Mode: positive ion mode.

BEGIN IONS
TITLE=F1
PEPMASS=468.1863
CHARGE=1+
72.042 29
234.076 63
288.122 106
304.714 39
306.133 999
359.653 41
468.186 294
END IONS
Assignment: The ion is C22H30NO10+. Observed at 3.6 min.
Peaks:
  234.076 C12H12NO4+
  288.122 C16H18NO4+
  306.133 C16H20NO5+
  468.186 C22H30NO10+ precursor

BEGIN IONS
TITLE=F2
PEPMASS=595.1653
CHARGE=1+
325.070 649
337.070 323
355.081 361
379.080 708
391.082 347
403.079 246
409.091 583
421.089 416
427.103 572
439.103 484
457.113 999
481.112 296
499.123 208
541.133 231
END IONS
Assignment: Vicenin 2, C27H30O15, [M+H]+, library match (level 2). SMILES O=c1cc(-c2ccc(O)cc2)oc2c(C3OC(CO)C(O)C(O)C3O)c(O)c(C3OC(CO)C(O)C(O)C3O)c(O)c12. Observed at 3.6 min.
Peaks:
  325.070 C18H13O6+
  337.070 C19H13O6+
  355.081 C19H15O7+
  427.103 C22H19O9+
  457.113 C23H21O10+
  481.112 C25H21O10+
  499.123 C25H23O11+ loss of C2H8O4
  541.133 C27H25O12+ loss of 3 H2O

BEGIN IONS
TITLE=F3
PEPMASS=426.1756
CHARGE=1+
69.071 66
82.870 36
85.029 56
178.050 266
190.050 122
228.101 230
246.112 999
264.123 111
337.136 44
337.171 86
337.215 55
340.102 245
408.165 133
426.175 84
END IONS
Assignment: C20H28NO9+; most likely C20H27NO9 as [M+H]+. No structure assigned. Observed at 3.6 min.
Peaks:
  69.071 C5H9+
  85.029 C4H5O2+
  178.050 C9H8NO3+
  190.050 C10H8NO3+
  228.101 C14H14NO2+
  246.112 C14H16NO3+
  264.123 C14H18NO4+
  340.102 C15H18NO8+ loss of C5H10O
  408.165 C20H26NO8+ loss of H2O
  426.175 C20H28NO9+ precursor

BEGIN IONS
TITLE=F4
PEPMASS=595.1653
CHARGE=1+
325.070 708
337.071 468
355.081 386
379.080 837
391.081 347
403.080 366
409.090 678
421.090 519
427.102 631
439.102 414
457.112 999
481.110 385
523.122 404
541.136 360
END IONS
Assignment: Vicenin 2, C27H30O15, [M+H]+, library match (level 2). SMILES C1(c2c(O)c(C3OC(CO)C(O)C(O)C3O)c(O)c3c(=O)cc(-c4ccc(O)cc4)oc23)OC(CO)C(O)C(O)C1O. Observed at 3.6 min.
Peaks:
  325.070 C18H13O6+
  337.071 C19H13O6+
  355.081 C19H15O7+
  427.102 C22H19O9+
  457.112 C23H21O10+
  523.122 C27H23O11+ loss of H8O4

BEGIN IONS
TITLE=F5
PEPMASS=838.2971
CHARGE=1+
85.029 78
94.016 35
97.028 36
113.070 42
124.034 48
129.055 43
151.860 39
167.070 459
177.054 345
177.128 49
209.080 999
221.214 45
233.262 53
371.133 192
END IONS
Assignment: Unknown. Observed at 3.6 min.

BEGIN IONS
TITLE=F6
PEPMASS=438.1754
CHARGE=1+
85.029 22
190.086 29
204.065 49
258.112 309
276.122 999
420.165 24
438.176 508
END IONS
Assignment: The ion is C21H28NO9+. Observed at 3.6 min.
Peaks:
  204.065 C11H10NO3+
  258.112 C15H16NO3+
  276.122 C15H18NO4+
  438.176 C21H28NO9+ precursor

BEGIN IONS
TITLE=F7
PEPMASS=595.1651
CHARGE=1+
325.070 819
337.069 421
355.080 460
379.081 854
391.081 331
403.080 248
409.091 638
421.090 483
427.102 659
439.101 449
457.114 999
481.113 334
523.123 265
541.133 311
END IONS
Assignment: C27H30O15, seen as [M+H]+. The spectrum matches Vicenin 2, O=c1cc(-c2ccc(O)cc2)oc2c(C3OC(CO)C(O)C(O)C3O)c(O)c(C3OC(CO)C(O)C(O)C3O)c(O)c12 (MSI level 2). Alternative with the same formula: 5,7-dihydroxy-3-(4-hydroxyphenyl)-6,8-bis[3,4,5-trihydroxy-6-(hydroxymethyl)oxan-2-yl]chromen-4-one (O=c1c(-c2ccc(O)cc2)coc2c(C3OC(CO)C(O)C(O)C3O)c(O)c(C3OC(CO)C(O)C(O)C3O)c(O)c12). Observed at 3.6 min.
Peaks:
  325.070 C18H13O6+
  337.069 C19H13O6+
  355.080 C19H15O7+
  427.102 C22H19O9+
  457.114 C23H21O10+
  481.113 C25H21O10+
  523.123 C27H23O11+ loss of H8O4
  541.133 C27H25O12+ loss of 3 H2O

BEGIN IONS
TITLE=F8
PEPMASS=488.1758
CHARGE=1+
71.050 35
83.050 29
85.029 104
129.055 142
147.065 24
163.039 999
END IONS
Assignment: C21H30NO12+; most likely C21H26O12 as [M+NH4]+. No structure assigned. Observed at 3.6 min.
Peaks:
  85.029 C4H5O2+
  129.055 C6H9O3+
  163.039 C9H7O3+
Structure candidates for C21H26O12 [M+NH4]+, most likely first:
  CC1OC(OCC2OC(Oc3ccc4ccc(=O)oc4c3)C(O)C(O)C2O)C(O)C(O)C1O: 13%
  CC1OC(OC2C(Oc3ccc4ccc(=O)oc4c3)OC(CO)C(O)C2O)C(O)C(O)C1O: 10%
  none of these: 77%

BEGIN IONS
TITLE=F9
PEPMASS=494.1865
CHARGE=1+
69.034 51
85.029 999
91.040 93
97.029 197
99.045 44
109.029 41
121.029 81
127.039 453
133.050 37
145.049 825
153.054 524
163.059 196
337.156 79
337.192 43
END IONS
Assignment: C20H32NO13+; most likely C20H28O13 as [M+NH4]+. No structure assigned. Observed at 3.6 min.
Peaks:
  69.034 C4H5O+
  85.029 C4H5O2+
  91.040 C3H7O3+
  97.029 C5H5O2+
  99.045 C5H7O2+
  109.029 C6H5O2+
  121.029 C7H5O2+
  127.039 C6H7O3+
  145.049 C6H9O4+
  153.054 C8H9O3+
  163.059 C6H11O5+
Structure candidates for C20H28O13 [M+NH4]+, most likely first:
  COC(=O)c1ccc(OC2OC(CO)C(O)C(O)C2OC2OC(CO)C(O)C(O)C2O)cc1: 9%
  COC(=O)c1ccc(OC2OC(CO)C(OC3OC(CO)C(O)C(O)C3O)C(O)C2O)cc1: 7%
  COC(=O)c1ccccc1OC1OC(COC2OC(CO)C(O)C(O)C2O)C(O)C(O)C1O (in silico): 7%
  COC(=O)c1ccccc1OC1OC(CO)C(O)C(O)C1OC1OC(CO)C(O)C(O)C1O: 4%
  COC(=O)c1ccccc1OC1OC(CO)C(OC2OC(CO)C(O)C(O)C2O)C(O)C1O: 3%
  none of these: 70%

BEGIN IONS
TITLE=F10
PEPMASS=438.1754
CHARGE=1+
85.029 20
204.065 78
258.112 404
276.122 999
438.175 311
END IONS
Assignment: The ion is C21H28NO9+. Observed at 3.6 min.
Peaks:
  204.065 C11H10NO3+
  258.112 C15H16NO3+
  276.122 C15H18NO4+
  438.175 C21H28NO9+ precursor

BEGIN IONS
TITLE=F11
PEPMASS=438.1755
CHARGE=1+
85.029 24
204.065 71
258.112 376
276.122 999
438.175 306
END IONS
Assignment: The ion is C21H28NO9+. Class: Quinolines and derivatives. Observed at 3.6 min.
Peaks:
  204.065 C11H10NO3+
  258.112 C15H16NO3+
  276.122 C15H18NO4+
  438.175 C21H28NO9+ precursor

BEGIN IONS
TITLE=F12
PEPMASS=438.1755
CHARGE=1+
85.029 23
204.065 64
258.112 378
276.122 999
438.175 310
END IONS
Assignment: The ion is C21H28NO9+. Observed at 3.6 min.
Peaks:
  204.065 C11H10NO3+
  258.112 C15H16NO3+
  276.122 C15H18NO4+
  438.175 C21H28NO9+ precursor

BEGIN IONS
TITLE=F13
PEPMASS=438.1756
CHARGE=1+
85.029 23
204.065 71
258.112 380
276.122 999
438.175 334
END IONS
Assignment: The ion is C21H28NO9+. Observed at 3.7 min.
Peaks:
  204.065 C11H10NO3+
  258.112 C15H16NO3+
  276.122 C15H18NO4+
  438.175 C21H28NO9+ precursor

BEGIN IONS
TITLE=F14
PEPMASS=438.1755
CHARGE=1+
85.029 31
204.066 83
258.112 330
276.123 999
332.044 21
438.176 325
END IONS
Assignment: C21H28NO9+; most likely C21H27NO9 as [M+H]+. No structure assigned. Observed at 3.7 min.
Peaks:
  204.066 C11H10NO3+
  258.112 C15H16NO3+
  276.123 C15H18NO4+
  438.176 C21H28NO9+ precursor

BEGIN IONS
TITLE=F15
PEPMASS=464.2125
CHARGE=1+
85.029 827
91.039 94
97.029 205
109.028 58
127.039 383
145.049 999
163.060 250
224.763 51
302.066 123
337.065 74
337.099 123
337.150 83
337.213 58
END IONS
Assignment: C20H34NO11+; most likely C20H30O11 as [M+NH4]+. No structure assigned. Class: Organooxygen compounds. Observed at 3.7 min.
Peaks:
  85.029 C4H5O2+
  91.039 C3H7O3+
  97.029 C5H5O2+
  109.028 C6H5O2+
  127.039 C6H7O3+
  145.049 C6H9O4+
  163.060 C6H11O5+
  337.099 C12H19NO10+•
Structure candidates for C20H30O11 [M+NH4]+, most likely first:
  OCC1OC(OCC2OC(OCCc3ccccc3)C(O)C(O)C2O)C(O)C(O)C1O: 13%
  Phenethyl sophoroside, OCC1OC(OC2C(OCCc3ccccc3)OC(CO)C(O)C2O)C(O)C(O)C1O: 7%
  none of these: 80%

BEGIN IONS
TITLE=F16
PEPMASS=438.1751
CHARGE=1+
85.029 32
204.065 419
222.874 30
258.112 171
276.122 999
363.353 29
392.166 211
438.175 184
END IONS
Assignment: C21H28NO9+; most likely C21H27NO9 as [M+H]+. No structure assigned. Observed at 3.7 min.
Peaks:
  204.065 C11H10NO3+
  258.112 C15H16NO3+
  276.122 C15H18NO4+
  438.175 C21H28NO9+ precursor

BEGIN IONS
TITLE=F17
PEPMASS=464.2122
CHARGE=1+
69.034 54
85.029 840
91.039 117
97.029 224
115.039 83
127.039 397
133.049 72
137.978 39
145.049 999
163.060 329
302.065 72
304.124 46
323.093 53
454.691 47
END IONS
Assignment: C20H34NO11+; most likely C20H30O11 as [M+NH4]+. No structure assigned. Class: Organooxygen compounds. Observed at 3.7 min.
Peaks:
  69.034 C4H5O+
  85.029 C4H5O2+
  91.039 C3H7O3+
  97.029 C5H5O2+
  115.039 C5H7O3+
  127.039 C6H7O3+
  133.049 C5H9O4+
  145.049 C6H9O4+
  163.060 C6H11O5+
  304.124 C9H22NO10+
Structure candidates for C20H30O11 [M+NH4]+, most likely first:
  OCC1OC(OCC2OC(OCCc3ccccc3)C(O)C(O)C2O)C(O)C(O)C1O: 13%
  Phenethyl sophoroside, OCC1OC(OC2C(OCCc3ccccc3)OC(CO)C(O)C2O)C(O)C(O)C1O: 7%
  none of these: 80%

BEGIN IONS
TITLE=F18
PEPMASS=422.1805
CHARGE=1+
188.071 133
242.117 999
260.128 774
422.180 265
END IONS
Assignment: The ion is C21H28NO8+. Class: Quinolines and derivatives. Observed at 3.7 min.
Peaks:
  188.071 C11H10NO2+
  242.117 C15H16NO2+
  260.128 C15H18NO3+
  422.180 C21H28NO8+ precursor

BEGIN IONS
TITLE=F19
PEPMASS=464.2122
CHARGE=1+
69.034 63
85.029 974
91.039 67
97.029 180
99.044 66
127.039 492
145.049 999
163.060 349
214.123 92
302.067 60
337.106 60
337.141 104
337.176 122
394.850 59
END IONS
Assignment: C20H34NO11+; most likely C20H30O11 as [M+NH4]+. No structure assigned. Observed at 3.7 min.
Peaks:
  69.034 C4H5O+
  85.029 C4H5O2+
  91.039 C3H7O3+
  97.029 C5H5O2+
  99.044 C5H7O2+
  127.039 C6H7O3+
  145.049 C6H9O4+
  163.060 C6H11O5+
  214.123 C14H16NO+
Structure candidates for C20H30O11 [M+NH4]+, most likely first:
  OCC1OC(OCC2OC(OCCc3ccccc3)C(O)C(O)C2O)C(O)C(O)C1O: 13%
  Phenethyl sophoroside, OCC1OC(OC2C(OCCc3ccccc3)OC(CO)C(O)C2O)C(O)C(O)C1O: 7%
  none of these: 80%

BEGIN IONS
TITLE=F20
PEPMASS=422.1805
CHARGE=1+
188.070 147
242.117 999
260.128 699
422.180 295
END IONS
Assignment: C21H28NO8+; most likely C21H27NO8 as [M+H]+. No structure assigned. Observed at 3.7 min.
Peaks:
  188.070 C11H10NO2+
  242.117 C15H16NO2+
  260.128 C15H18NO3+
  422.180 C21H28NO8+ precursor

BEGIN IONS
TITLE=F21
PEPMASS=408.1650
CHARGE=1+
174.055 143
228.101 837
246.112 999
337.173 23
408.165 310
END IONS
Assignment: The ion is C20H26NO8+. Observed at 3.8 min.
Peaks:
  174.055 C10H8NO2+
  228.101 C14H14NO2+
  246.112 C14H16NO3+
  408.165 C20H26NO8+ precursor

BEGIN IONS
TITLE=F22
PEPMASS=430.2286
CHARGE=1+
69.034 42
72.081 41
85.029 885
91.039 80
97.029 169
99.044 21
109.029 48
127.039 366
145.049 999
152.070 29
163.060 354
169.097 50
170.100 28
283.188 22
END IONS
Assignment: C17H36NO11+; most likely C17H32O11 as [M+NH4]+. No structure assigned. Class: Fatty Acyls. Observed at 3.8 min.
Peaks:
  69.034 C4H5O+
  85.029 C4H5O2+
  91.039 C3H7O3+
  97.029 C5H5O2+
  109.029 C6H5O2+
  127.039 C6H7O3+
  145.049 C6H9O4+
  163.060 C6H11O5+
Structure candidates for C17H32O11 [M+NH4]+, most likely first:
  CCCCCOC1OC(CO)C(OC2OC(CO)C(O)C(O)C2O)C(O)C1O: 6%
  CCCC(C)OC1OC(COC2OC(CO)C(O)C(O)C2O)C(O)C(O)C1O: 4%
  Isopentyl gentiobioside, CC(C)CCOC1OC(COC2OC(CO)C(O)C(O)C2O)C(O)C(O)C1O: 3%
  none of these: 87%

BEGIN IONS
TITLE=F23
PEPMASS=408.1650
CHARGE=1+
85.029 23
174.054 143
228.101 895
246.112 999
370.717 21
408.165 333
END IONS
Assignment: C20H26NO8+; most likely C20H25NO8 as [M+H]+. No structure assigned. Observed at 3.8 min.
Peaks:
  174.054 C10H8NO2+
  228.101 C14H14NO2+
  246.112 C14H16NO3+
  408.165 C20H26NO8+ precursor

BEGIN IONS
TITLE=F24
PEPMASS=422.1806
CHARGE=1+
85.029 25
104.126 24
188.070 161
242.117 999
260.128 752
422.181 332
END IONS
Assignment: C21H28NO8+; most likely C21H27NO8 as [M+H]+. No structure assigned. Observed at 3.8 min.
Peaks:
  188.070 C11H10NO2+
  242.117 C15H16NO2+
  260.128 C15H18NO3+
  422.181 C21H28NO8+ precursor

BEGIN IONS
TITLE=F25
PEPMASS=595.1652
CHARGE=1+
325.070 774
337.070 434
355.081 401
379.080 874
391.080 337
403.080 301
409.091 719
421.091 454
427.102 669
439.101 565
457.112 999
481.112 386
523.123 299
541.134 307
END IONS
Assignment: [M+H]+ of Vicenin 2 (C27H30O15); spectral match. O=c1cc(-c2ccc(O)cc2)oc2c(C3OC(CO)C(O)C(O)C3O)c(O)c(C3OC(CO)C(O)C(O)C3O)c(O)c12. Observed at 3.8 min.
Peaks:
  325.070 C18H13O6+
  337.070 C19H13O6+
  355.081 C19H15O7+
  427.102 C22H19O9+
  457.112 C23H21O10+
  481.112 C25H21O10+
  523.123 C27H23O11+ loss of H8O4
  541.134 C27H25O12+ loss of 3 H2O

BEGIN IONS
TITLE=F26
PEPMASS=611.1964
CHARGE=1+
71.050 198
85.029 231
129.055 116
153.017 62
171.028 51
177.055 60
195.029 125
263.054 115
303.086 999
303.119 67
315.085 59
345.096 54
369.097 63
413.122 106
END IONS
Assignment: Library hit: Neohesperidin; C28H34O15; [M+H]+; c1cc(OC)c(O)cc1C1CC(=O)c2c(O)cc(OC3OC(CO)C(O)C(O)C3OC3OC(C)C(O)C(O)C3O)cc2O1. Could also be Hesperidin (COc1ccc(C2CC(=O)c3c(O)cc(OC4OC(COC5OC(C)C(O)C(O)C5O)C(O)C(O)C4O)cc3O2)cc1O). Observed at 3.8 min.
Peaks:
  71.050 C4H7O+
  85.029 C4H5O2+
  129.055 C6H9O3+
  153.017 C7H5O4+
  171.028 C7H7O5+
  177.055 C10H9O3+
  195.029 C9H7O5+
  263.054 C13H11O6+
  303.086 C16H15O6+
  315.085 C17H15O6+
  345.096 C18H17O7+
  369.097 C20H17O7+
  413.122 C22H21O8+

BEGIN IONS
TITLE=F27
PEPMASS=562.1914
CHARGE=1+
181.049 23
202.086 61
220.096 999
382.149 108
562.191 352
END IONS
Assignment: The ion is C27H32NO12+. Observed at 3.8 min.
Peaks:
  202.086 C12H12NO2+
  220.096 C12H14NO3+
  382.149 C18H24NO8+
  562.191 C27H32NO12+ precursor

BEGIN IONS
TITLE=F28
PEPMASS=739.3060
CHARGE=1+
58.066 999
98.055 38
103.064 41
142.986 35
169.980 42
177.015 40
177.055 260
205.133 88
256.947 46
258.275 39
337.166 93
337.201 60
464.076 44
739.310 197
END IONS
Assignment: Unknown. Observed at 3.8 min.

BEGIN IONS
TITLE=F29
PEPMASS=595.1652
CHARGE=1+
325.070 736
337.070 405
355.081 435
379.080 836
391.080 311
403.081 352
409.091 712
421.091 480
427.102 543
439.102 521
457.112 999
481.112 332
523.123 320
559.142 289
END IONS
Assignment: Neutral formula C27H30O15 ([M+H]+); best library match Vicenin 2, SMILES O=c1cc(-c2ccc(O)cc2)oc2c(C3OC(CO)C(O)C(O)C3O)c(O)c(C3OC(CO)C(O)C(O)C3O)c(O)c12. Observed at 3.8 min.
Peaks:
  325.070 C18H13O6+
  337.070 C19H13O6+
  355.081 C19H15O7+
  427.102 C22H19O9+
  457.112 C23H21O10+
  481.112 C25H21O10+
  523.123 C27H23O11+ loss of H8O4

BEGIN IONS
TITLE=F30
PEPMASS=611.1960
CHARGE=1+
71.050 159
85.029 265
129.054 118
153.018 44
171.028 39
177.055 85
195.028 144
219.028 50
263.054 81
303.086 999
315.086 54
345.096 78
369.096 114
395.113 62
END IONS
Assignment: [M+H]+ of Neohesperidin (C28H34O15); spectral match. COc1ccc(C2CC(=O)c3c(O)cc(OC4OC(CO)C(O)C(O)C4OC4OC(C)C(O)C(O)C4O)cc3O2)cc1O The spectrum does not separate it from Hesperidin (COc1ccc(C2CC(=O)c3c(O)cc(OC4OC(COC5OC(C)C(O)C(O)C5O)C(O)C(O)C4O)cc3O2)cc1O). Observed at 3.8 min.
Peaks:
  71.050 C4H7O+
  85.029 C4H5O2+
  129.054 C6H9O3+
  153.018 C7H5O4+
  171.028 C7H7O5+
  177.055 C10H9O3+
  195.028 C9H7O5+
  219.028 C11H7O5+
  263.054 C13H11O6+
  303.086 C16H15O6+
  315.086 C17H15O6+
  345.096 C18H17O7+
  369.096 C20H17O7+

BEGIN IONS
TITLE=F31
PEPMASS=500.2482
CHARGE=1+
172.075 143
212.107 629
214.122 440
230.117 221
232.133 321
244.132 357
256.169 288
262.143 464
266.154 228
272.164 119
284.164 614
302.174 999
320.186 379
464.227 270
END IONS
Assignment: C24H38NO10+; most likely C24H37NO10 as [M+H]+. No structure assigned. Observed at 3.8 min.
Peaks:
  172.075 C11H10NO+
  212.107 C14H14NO+
  214.122 C14H16NO+
  230.117 C14H16NO2+
  232.133 C14H18NO2+
  244.132 C15H18NO2+
  256.169 C17H22NO+
  262.143 C15H20NO3+
  266.154 C18H20NO+
  272.164 C17H22NO2+
  302.174 C18H24NO3+
  320.186 C18H26NO4+
  464.227 C24H34NO8+ loss of 2 H2O

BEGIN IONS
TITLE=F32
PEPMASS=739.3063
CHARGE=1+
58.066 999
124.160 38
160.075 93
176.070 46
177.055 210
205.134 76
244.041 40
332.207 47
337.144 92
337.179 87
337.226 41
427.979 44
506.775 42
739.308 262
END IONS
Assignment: No annotation. Observed at 3.8 min.

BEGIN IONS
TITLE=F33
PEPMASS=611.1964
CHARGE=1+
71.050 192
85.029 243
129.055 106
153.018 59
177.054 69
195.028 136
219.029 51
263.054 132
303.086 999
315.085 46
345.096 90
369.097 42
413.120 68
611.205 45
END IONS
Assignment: [M+H]+ of Neohesperidin (C28H34O15); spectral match. COc1ccc(C2CC(=O)c3c(O)cc(OC4OC(CO)C(O)C(O)C4OC4OC(C)C(O)C(O)C4O)cc3O2)cc1O Ambiguous: Hesperidin (COc1ccc(C2CC(=O)c3c(O)cc(OC4OC(COC5OC(C)C(O)C(O)C5O)C(O)C(O)C4O)cc3O2)cc1O) fits too. Observed at 3.8 min.
Peaks:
  71.050 C4H7O+
  85.029 C4H5O2+
  129.055 C6H9O3+
  153.018 C7H5O4+
  177.054 C10H9O3+
  195.028 C9H7O5+
  219.029 C11H7O5+
  263.054 C13H11O6+
  303.086 C16H15O6+
  315.085 C17H15O6+
  345.096 C18H17O7+
  369.097 C20H17O7+

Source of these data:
Organism: Citrus hystrix
Instrument: Orbitrap Fusion
Run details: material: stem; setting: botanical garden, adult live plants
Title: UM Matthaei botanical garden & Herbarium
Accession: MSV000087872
